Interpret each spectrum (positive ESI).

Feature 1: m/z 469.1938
105.0661: 67% "C3H9N2O2+", 132.0656: 6% "C5H10NO3+", 183.0768: 100% "C8H11N2O3+", 184.0609: 13% "C8H10NO4+", 201.0873: 22% "C8H13N2O4+", 202.0711: 9% "C8H12NO5+", 205.0976: 16% "C11H13N2O2+", 219.0978: 16% "C8H15N2O5+", 223.1082: 10% "C11H15N2O3+", 233.0927: 9% "C12H13N2O3+", 251.1031: 70% "C12H15N2O4+", 302.1141: 21% "C15H16N3O4+", 319.1409: 14% "C15H19N4O4+", 320.1247: 14% "C15H18N3O5+", 337.1525: 16%, 338.1354: 12% "C15H20N3O6+", 415.1619: 9% "C20H23N4O6+ loss of 3 H2O", 433.1727: 26% "C20H25N4O7+ loss of 2 H2O"
What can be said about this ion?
C20H29N4O9+; most likely C20H28N4O9 as [M+H]+. No structure assigned. Class: Polypeptides. Confidence 0.96. RT = 1.5 min

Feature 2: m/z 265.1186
129.0661: 14% "C5H9N2O2+", 130.0501: 100% "C5H8NO3+ from *C(CCC(N)=O)C(=O)O", 136.0759: 18% "C8H10NO+ from *NC(=O)Cc1ccccc1", 147.0766: 13% "C5H11N2O3+ from *NC(CCC(N)=O)C(=O)O"
What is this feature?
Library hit: Phenylacetylglutamine; C13H16N2O4; [M+H]+; NC(=O)CCC(NC(=O)Cc1ccccc1)C(=O)O. Class: Organic acids and derivatives / Carboxylic acids and derivatives. RT = 1.8 min

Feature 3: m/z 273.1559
139.0980: 26% "C6H11N4+", 140.0820: 10% "C6H10N3O+", 210.1240: 7% "C10H16N3O2+ loss of CH5NO2", 227.1506: 29% "C10H19N4O2+ loss of CH2O2", 237.1349: 100% "C11H17N4O2+ loss of 2 H2O", 238.1388: 7%, 255.1455: 38% "C11H19N4O3+ loss of H2O", 273.1560: 38% "precursor"
Which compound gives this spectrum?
Ion formula probably C11H21N4O4+. Confidence 0.72. RT = 1.8 min

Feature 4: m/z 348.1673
136.0620: 1% "C5H6N5+", 191.0818: 11% "C10H11N2O2+", 243.1133: 5% "C14H15N2O2+", 288.1348: 10% "C15H18N3O3+ loss of CH4N2O", 289.1188: 29% "C15H17N2O4+ loss of CH5N3", 290.1221: 2%, 306.1458: 1% "C15H20N3O4+ loss of CH2N2", 331.1408: 2% "C16H19N4O4+ loss of NH3", 348.1674: 100% "precursor"
Annotation?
C16H22N5O4+; most likely C16H21N5O4 as [M+H]+. No structure assigned. Class: Carboxylic acids and derivatives. Confidence 0.95. RT = 1.8 min

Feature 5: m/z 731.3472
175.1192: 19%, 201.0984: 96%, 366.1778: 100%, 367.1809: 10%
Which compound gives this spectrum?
Unknown. RT = 1.9 min

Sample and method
Source: Streptomyces sp.
Acquired on: Q Exactive
Method: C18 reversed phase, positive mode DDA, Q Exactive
Time: 14 days
Extract: methanol
Material: culture extract
Medium: ISP-2 agar
Study: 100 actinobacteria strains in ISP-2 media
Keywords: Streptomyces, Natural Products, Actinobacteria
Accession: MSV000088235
